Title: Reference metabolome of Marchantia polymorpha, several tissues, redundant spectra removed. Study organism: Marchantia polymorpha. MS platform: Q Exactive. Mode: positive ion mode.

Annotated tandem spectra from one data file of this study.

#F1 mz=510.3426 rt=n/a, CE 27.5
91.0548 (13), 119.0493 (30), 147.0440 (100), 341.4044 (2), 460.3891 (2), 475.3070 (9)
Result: Ion C28H48NO7+, likely [M+NH4]+ of C28H44O7; structure open. Likely class: Cinnamic acids and derivatives. Estimated probability 0.99.
Assigned peaks: 91.0548: C7H7+ | 119.0493: C8H7O+ | 147.0440: C9H7O2+ | 475.3070: C28H43O6+ (loss of H2O + NH3)

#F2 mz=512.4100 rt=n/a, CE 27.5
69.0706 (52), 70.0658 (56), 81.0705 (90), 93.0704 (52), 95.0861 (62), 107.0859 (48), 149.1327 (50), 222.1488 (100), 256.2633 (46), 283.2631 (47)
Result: The ion is C33H54NO3+. Estimated probability 0.95.
Assigned peaks: 69.0706: C5H9+ | 70.0658: C4H8N+ | 81.0705: C6H9+ | 93.0704: C7H9+ | 95.0861: C7H11+ | 107.0859: C8H11+ | 149.1327: C11H17+ | 222.1488: C13H20NO2+ | 256.2633: C16H34NO+ | 283.2631: C18H35O2+

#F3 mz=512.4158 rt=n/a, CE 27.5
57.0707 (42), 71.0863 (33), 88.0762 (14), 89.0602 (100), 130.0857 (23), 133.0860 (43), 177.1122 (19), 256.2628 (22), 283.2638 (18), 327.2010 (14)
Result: The ion is C26H58NO8+. Likely class: Organooxygen compounds. Estimated probability 1.00.
Assigned peaks: 57.0707: C4H9+ | 71.0863: C5H11+ | 89.0602: C4H9O2+ | 133.0860: C6H13O3+ | 177.1122: C8H17O4+

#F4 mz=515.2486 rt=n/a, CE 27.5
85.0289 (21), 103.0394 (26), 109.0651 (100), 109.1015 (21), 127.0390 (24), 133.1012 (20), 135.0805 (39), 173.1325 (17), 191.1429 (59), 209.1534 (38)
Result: The ion is C25H39O11+. Estimated probability 1.00.
Assigned peaks: 85.0289: C4H5O2+ | 103.0394: C4H7O3+ | 109.0651: C7H9O+ | 109.1015: C8H13+ | 127.0390: C6H7O3+ | 133.1012: C10H13+ | 135.0805: C9H11O+ | 173.1325: C13H17+ | 191.1429: C13H19O+ | 209.1534: C13H21O2+

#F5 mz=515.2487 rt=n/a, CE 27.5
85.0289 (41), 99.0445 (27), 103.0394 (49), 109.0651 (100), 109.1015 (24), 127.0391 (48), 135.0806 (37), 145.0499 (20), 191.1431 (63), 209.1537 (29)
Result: The ion is C25H39O11+. Estimated probability 1.00.
Assigned peaks: 85.0289: C4H5O2+ | 99.0445: C5H7O2+ | 103.0394: C4H7O3+ | 109.0651: C7H9O+ | 109.1015: C8H13+ | 127.0391: C6H7O3+ | 135.0806: C9H11O+ | 145.0499: C6H9O4+ | 191.1431: C13H19O+ | 209.1537: C13H21O2+

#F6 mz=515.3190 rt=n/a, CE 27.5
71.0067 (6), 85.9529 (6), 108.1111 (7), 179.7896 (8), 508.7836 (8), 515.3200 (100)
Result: No annotation.

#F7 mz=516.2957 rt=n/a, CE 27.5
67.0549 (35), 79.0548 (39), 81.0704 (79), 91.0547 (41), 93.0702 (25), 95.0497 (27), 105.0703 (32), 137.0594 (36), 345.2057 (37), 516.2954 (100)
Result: The ion is C29H42NO7+. Estimated probability 1.00.
Assigned peaks: 67.0549: C5H7+ | 79.0548: C6H7+ | 81.0704: C6H9+ | 91.0547: C7H7+ | 93.0702: C7H9+ | 95.0497: C6H7O+ | 105.0703: C8H9+ | 137.0594: C8H9O2+ | 516.2954: precursor

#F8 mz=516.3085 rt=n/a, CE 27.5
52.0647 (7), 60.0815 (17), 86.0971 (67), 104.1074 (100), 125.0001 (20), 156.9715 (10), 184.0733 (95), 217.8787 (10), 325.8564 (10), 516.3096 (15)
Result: LPC 18:4, C26H46NO7P, [M+H]+; lysophosphatidylcholine by its class-specific fragments.
Assigned peaks: 60.0815: C3H10N+ | 86.0971: C5H12N+ | 104.1074: C5H14NO+ | 125.0001: C2H6O4P+ | 184.0733: C5H15NO4P+ | 516.3096: precursor

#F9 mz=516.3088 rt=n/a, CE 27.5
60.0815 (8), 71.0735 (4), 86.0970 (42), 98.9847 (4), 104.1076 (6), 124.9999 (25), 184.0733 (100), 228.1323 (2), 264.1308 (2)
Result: Level 3: LPC 18:4 | C26H46NO7P | [M+H]+.
Assigned peaks: 60.0815: C3H10N+ | 86.0970: C5H12N+ | 98.9847: H4O4P+ | 104.1076: C5H14NO+ | 124.9999: C2H6O4P+ | 184.0733: C5H15NO4P+

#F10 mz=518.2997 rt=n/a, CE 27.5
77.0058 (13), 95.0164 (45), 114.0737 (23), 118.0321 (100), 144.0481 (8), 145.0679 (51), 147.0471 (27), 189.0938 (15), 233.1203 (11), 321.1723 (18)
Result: No confident match or formula.

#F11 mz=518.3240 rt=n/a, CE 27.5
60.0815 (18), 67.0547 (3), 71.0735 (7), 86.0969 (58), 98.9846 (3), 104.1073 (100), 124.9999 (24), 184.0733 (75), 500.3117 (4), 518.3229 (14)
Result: lysophosphatidylcholine; LPC 18:3; C26H48NO7P; [M+H]+.
Assigned peaks: 60.0815: C3H10N+ | 86.0969: C5H12N+ | 104.1073: C5H14NO+ | 124.9999: C2H6O4P+ | 184.0733: C5H15NO4P+ | 518.3229: precursor

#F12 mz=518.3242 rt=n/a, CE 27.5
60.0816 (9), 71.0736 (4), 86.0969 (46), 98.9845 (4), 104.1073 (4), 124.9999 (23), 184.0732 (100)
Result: Level 3: LPC 18:3 | C26H48NO7P | [M+H]+.
Assigned peaks: 60.0816: C3H10N+ | 86.0969: C5H12N+ | 104.1073: C5H14NO+ | 124.9999: C2H6O4P+ | 184.0732: C5H15NO4P+

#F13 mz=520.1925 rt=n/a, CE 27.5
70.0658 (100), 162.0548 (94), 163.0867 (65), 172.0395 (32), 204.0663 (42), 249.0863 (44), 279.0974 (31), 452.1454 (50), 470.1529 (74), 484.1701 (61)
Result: Ion C23H25F3N7O4+; neutral C23H24F3N7O4, RDBE 14; structure open.
Assigned peaks: 70.0658: C4H8N+ | 163.0867: C9H11N2O+ | 172.0395: C10H6NO2+ | 249.0863: C10H11N5O3+• | 279.0974: C11H13N5O4+• | 452.1454: C22H17F3N7O+ (loss of CH8O3) | 470.1529: C22H20F2N6O4+• | 484.1701: C23H21F3N7O2+ (loss of 2 H2O)

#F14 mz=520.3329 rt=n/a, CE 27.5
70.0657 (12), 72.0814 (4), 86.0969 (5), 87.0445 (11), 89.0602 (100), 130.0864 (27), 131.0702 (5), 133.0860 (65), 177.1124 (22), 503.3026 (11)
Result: The ion is C22H50NO12+. Likely class: Organooxygen compounds. Estimated probability 0.98.
Assigned peaks: 87.0445: C4H7O2+ | 89.0602: C4H9O2+ | 131.0702: C6H11O3+ | 133.0860: C6H13O3+ | 177.1124: C8H17O4+

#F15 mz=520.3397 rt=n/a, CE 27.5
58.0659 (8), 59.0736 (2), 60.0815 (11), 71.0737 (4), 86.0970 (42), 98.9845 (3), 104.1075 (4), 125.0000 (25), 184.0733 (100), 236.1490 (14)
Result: Level 3: LPC 18:2 | C26H50NO7P | [M+H]+.
Assigned peaks: 58.0659: C3H8N+ | 60.0815: C3H10N+ | 86.0970: C5H12N+ | 104.1075: C5H14NO+ | 125.0000: C2H6O4P+ | 184.0733: C5H15NO4P+

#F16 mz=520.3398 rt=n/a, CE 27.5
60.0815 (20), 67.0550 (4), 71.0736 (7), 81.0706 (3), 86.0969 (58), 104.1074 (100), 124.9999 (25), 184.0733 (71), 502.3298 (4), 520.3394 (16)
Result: lysophosphatidylcholine; LPC 18:2; C26H50NO7P; [M+H]+. The chain is known only by its carbons and double bonds.
Assigned peaks: 60.0815: C3H10N+ | 67.0550: C5H7+ | 86.0969: C5H12N+ | 104.1074: C5H14NO+ | 124.9999: C2H6O4P+ | 184.0733: C5H15NO4P+ | 502.3298: C26H49NO6P+ (loss of H2O) | 520.3394: precursor

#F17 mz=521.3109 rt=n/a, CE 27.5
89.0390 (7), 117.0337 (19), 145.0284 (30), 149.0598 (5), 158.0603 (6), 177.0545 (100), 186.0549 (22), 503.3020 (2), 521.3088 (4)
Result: The ion is C29H45O8+. Likely class: Cinnamic acids and derivatives. Estimated probability 0.97.
Assigned peaks: 89.0390: C7H5+ | 117.0337: C8H5O+ | 145.0284: C9H5O2+ | 149.0598: C9H9O2+ | 177.0545: C10H9O3+ | 521.3088: precursor

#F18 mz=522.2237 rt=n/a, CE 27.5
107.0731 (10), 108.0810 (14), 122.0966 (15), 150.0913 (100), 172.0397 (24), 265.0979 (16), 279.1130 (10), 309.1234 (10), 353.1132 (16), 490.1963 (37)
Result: Ion C28H32N3O7+, likely [M+H]+ of C28H31N3O7; structure open. Estimated probability 0.93.
Assigned peaks: 107.0731: C7H9N+• | 108.0810: C7H10N+ | 122.0966: C8H12N+ | 150.0913: C9H12NO+ | 172.0397: C10H6NO2+ | 265.0979: C16H13N2O2+ | 279.1130: C17H15N2O2+ | 309.1234: C18H17N2O3+ | 353.1132: C19H17N2O5+

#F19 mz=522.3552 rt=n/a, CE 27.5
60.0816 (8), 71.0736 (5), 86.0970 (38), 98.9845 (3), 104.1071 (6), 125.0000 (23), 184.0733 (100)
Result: Level 3: LPC 18:1 | C26H52NO7P | [M+H]+.
Assigned peaks: 60.0816: C3H10N+ | 86.0970: C5H12N+ | 104.1071: C5H14NO+ | 125.0000: C2H6O4P+ | 184.0733: C5H15NO4P+

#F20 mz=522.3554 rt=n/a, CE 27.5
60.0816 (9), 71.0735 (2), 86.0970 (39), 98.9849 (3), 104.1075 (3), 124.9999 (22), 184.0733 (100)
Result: lysophosphatidylcholine; LPC 18:1; C26H52NO7P; [M+H]+.
Assigned peaks: 60.0816: C3H10N+ | 86.0970: C5H12N+ | 124.9999: C2H6O4P+ | 184.0733: C5H15NO4P+

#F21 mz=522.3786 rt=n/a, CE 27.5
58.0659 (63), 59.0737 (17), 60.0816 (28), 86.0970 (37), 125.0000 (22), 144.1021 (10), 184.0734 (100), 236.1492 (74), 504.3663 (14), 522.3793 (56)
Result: [M+H]+ of LDGTS 20:4, C30H51NO6 (rule-based lipid annotation).
Assigned peaks: 58.0659: C3H8N+ | 144.1021: C7H14NO2+ | 236.1492: C10H22NO5+ | 522.3793: precursor

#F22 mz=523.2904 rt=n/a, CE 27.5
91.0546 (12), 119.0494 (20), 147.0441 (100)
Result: Tentative composition C28H43O9+. Estimated probability 0.81.
Assigned peaks: 91.0546: C7H7+ | 119.0494: C8H7O+ | 147.0441: C9H7O2+

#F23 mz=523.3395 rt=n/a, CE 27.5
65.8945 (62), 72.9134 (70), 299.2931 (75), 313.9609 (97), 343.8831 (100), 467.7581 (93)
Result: Unknown.

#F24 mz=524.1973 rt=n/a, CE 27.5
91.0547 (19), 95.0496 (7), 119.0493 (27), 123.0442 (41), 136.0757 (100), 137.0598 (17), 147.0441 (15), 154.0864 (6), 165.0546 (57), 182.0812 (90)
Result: Level 4: C21H34NO14+.
Assigned peaks: 91.0547: C7H7+ | 95.0496: C6H7O+ | 119.0493: C8H7O+ | 123.0442: C7H7O2+ | 137.0598: C8H9O2+ | 147.0441: C9H7O2+ | 154.0864: C8H12NO2+ | 165.0546: C9H9O3+ | 182.0812: C9H12NO3+

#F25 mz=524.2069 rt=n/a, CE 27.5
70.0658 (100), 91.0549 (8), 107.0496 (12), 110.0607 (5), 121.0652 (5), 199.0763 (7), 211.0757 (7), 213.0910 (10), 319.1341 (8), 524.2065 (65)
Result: Level 4: C32H30NO6+.
Assigned peaks: 70.0658: C4H8N+ | 91.0549: C7H7+ | 107.0496: C7H7O+ | 110.0607: C6H8NO+ | 121.0652: C8H9O+ | 199.0763: C13H11O2+ | 211.0757: C14H11O2+ | 213.0910: C14H13O2+ | 319.1341: C21H19O3+ | 524.2065: precursor

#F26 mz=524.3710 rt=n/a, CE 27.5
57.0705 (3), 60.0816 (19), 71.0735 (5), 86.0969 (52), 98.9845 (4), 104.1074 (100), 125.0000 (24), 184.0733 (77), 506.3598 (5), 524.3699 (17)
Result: [M+H]+ of LPC 18:0, C26H54NO7P (rule-based lipid annotation).
Assigned peaks: 60.0816: C3H10N+ | 86.0969: C5H12N+ | 104.1074: C5H14NO+ | 125.0000: C2H6O4P+ | 184.0733: C5H15NO4P+ | 524.3699: precursor

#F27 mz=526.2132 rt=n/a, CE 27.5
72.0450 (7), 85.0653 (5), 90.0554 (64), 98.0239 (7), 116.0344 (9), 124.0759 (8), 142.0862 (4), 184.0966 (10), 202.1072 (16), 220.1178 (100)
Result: The ion is C21H36NO14+. Estimated probability 0.99.
Assigned peaks: 72.0450: C3H6NO+ | 85.0653: C5H9O+ | 90.0554: C3H8NO2+ | 98.0239: C4H4NO2+ | 116.0344: C4H6NO3+ | 124.0759: C7H10NO+ | 142.0862: C7H12NO2+ | 184.0966: C9H14NO3+ | 202.1072: C9H16NO4+ | 220.1178: C9H18NO5+

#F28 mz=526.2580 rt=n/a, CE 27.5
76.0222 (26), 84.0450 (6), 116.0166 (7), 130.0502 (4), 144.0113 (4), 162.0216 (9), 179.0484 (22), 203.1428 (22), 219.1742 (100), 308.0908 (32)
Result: Ion C25H40N3O7S+, likely [M+H]+ of C25H39N3O7S; structure open. Likely class: Carboxylic acids and derivatives. Estimated probability 0.92.
Assigned peaks: 76.0222: C2H6NS+ | 84.0450: C4H6NO+ | 116.0166: C4H6NOS+ | 130.0502: C5H8NO3+ | 179.0484: C5H11N2O3S+ | 203.1428: C14H19O+ | 219.1742: C15H23O+ | 308.0908: C15H16O7+•
Ranked candidates for C25H39N3O7S [M+H]+: CC(C)(C)c1cc(CSCC(NC(=O)CCC(N)C(=O)O)C(=O)NCC(=O)O)cc(C(C)(C)C)c1O 0.30 | none of these 0.70

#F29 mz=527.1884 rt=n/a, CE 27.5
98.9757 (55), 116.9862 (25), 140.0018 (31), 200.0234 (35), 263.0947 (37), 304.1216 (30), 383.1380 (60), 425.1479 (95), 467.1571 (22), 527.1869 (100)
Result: Unassigned.

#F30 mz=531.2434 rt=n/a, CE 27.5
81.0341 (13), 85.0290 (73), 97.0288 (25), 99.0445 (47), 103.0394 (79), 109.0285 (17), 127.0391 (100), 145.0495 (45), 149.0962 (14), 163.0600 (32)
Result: Ion C25H39O12+, likely [M+H]+ of C25H38O12; structure open. Estimated probability 0.94.
Assigned peaks: 81.0341: C5H5O+ | 85.0290: C4H5O2+ | 97.0288: C5H5O2+ | 99.0445: C5H7O2+ | 103.0394: C4H7O3+ | 109.0285: C6H5O2+ | 127.0391: C6H7O3+ | 145.0495: C6H9O4+ | 149.0962: C10H13O+ | 163.0600: C6H11O5+

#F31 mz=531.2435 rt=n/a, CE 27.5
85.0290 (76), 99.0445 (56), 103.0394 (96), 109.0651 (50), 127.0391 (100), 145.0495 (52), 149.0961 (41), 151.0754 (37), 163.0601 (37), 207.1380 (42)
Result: Ion C25H39O12+, likely [M+H]+ of C25H38O12; structure open. Estimated probability 0.85.
Assigned peaks: 85.0290: C4H5O2+ | 99.0445: C5H7O2+ | 103.0394: C4H7O3+ | 109.0651: C7H9O+ | 127.0391: C6H7O3+ | 145.0495: C6H9O4+ | 149.0961: C10H13O+ | 151.0754: C9H11O2+ | 163.0601: C6H11O5+ | 207.1380: C13H19O2+

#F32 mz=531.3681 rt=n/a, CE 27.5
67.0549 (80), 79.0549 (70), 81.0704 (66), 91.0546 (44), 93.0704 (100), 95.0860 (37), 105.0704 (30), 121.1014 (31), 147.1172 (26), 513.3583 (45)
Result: The ion is C32H51O6+. Estimated probability 0.94.
Assigned peaks: 67.0549: C5H7+ | 79.0549: C6H7+ | 81.0704: C6H9+ | 91.0546: C7H7+ | 93.0704: C7H9+ | 95.0860: C7H11+ | 105.0704: C8H9+ | 121.1014: C9H13+ | 147.1172: C11H15+ | 513.3583: C32H49O5+ (loss of H2O)

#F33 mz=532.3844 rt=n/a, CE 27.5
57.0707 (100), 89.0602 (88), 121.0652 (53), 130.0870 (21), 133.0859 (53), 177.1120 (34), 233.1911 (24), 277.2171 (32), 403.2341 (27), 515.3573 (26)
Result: The ion is C28H54NO8+. Likely class: Benzene and substituted derivatives. Estimated probability 0.99.
Assigned peaks: 57.0707: C4H9+ | 121.0652: C8H9O+ | 233.1911: C16H25O+ | 277.2171: C18H29O2+ | 403.2341: C20H35O8+

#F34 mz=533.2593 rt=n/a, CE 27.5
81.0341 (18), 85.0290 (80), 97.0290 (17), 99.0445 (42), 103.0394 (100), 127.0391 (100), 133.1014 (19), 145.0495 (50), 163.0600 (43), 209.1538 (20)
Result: Ion C25H41O12+, likely [M+H]+ of C25H40O12; structure open. Likely class: Saccharolipids. Estimated probability 0.98.
Assigned peaks: 81.0341: C5H5O+ | 85.0290: C4H5O2+ | 97.0290: C5H5O2+ | 99.0445: C5H7O2+ | 103.0394: C4H7O3+ | 127.0391: C6H7O3+ | 133.1014: C10H13+ | 145.0495: C6H9O4+ | 163.0600: C6H11O5+ | 209.1538: C13H21O2+

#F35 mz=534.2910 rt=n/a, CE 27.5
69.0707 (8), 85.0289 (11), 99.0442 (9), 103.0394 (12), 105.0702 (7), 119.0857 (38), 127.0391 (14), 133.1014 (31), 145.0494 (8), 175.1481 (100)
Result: Ion C25H44NO11+, likely [M+NH4]+ of C25H40O11; structure open. Estimated probability 0.94.
Assigned peaks: 69.0707: C5H9+ | 85.0289: C4H5O2+ | 99.0442: C5H7O2+ | 103.0394: C4H7O3+ | 105.0702: C8H9+ | 119.0857: C9H11+ | 127.0391: C6H7O3+ | 133.1014: C10H13+ | 145.0494: C6H9O4+ | 175.1481: C13H19+

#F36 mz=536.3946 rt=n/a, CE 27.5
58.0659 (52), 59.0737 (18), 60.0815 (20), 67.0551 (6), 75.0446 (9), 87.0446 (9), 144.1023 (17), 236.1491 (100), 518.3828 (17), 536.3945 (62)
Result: Lipid: LDGTS 21:4 (C31H53NO6, [M+H]+).
Assigned peaks: 58.0659: C3H8N+ | 67.0551: C5H7+ | 75.0446: C3H7O2+ | 87.0446: C4H7O2+ | 144.1023: C7H14NO2+ | 236.1491: C10H22NO5+ | 536.3945: precursor

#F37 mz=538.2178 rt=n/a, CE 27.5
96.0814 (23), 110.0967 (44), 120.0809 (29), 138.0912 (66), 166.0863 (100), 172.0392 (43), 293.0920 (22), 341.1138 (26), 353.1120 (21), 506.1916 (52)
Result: Ion C28H32N3O8+, likely [M+H]+ of C28H31N3O8; structure open. Estimated probability 0.94.
Assigned peaks: 96.0814: C6H10N+ | 110.0967: C7H12N+ | 120.0809: C8H10N+ | 138.0912: C8H12NO+ | 166.0863: C9H12NO2+ | 172.0392: C10H6NO2+ | 293.0920: C17H13N2O3+ | 341.1138: C18H17N2O5+ | 353.1120: C16H19NO8+•

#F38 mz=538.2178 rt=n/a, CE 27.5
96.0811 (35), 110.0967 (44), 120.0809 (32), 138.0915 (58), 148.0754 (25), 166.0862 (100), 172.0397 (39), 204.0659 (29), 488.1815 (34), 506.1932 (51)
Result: Ion C28H32N3O8+, likely [M+H]+ of C28H31N3O8; structure open. Estimated probability 0.91.
Assigned peaks: 96.0811: C6H10N+ | 110.0967: C7H12N+ | 120.0809: C8H10N+ | 138.0915: C8H12NO+ | 148.0754: C9H10NO+ | 166.0862: C9H12NO2+ | 172.0397: C10H6NO2+ | 204.0659: C11H10NO3+ | 488.1815: C27H26N3O6+ (loss of CH6O2) | 506.1932: C27H28N3O7+ (loss of CH4O)
